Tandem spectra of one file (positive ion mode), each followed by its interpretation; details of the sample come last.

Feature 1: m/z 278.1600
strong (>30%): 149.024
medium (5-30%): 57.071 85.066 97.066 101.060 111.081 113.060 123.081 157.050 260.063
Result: Ion formula C12H24NO6+; adduct and structure open. Another ion of the same compound would help confirm this. (p = 0.93). RT = 10.3 min

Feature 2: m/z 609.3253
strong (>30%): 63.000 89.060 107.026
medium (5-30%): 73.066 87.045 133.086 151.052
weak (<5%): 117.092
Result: Ion formula C26H54ClO13+; adduct and structure open. Another ion of the same compound would help confirm this. (p = 0.95). RT = 10.3 min

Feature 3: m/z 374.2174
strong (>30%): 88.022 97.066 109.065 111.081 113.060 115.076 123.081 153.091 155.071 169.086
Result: Peaks explained: 169.086 C9H13O3+, 123.081 C8H11O+. Ion formula C18H32NO7+; adduct and structure open. (p = 0.93). RT = 10.3 min

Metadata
Source given for the study: environmental samples
This injection: method: amino acid targeted analysis; material: fracking fluid
Study: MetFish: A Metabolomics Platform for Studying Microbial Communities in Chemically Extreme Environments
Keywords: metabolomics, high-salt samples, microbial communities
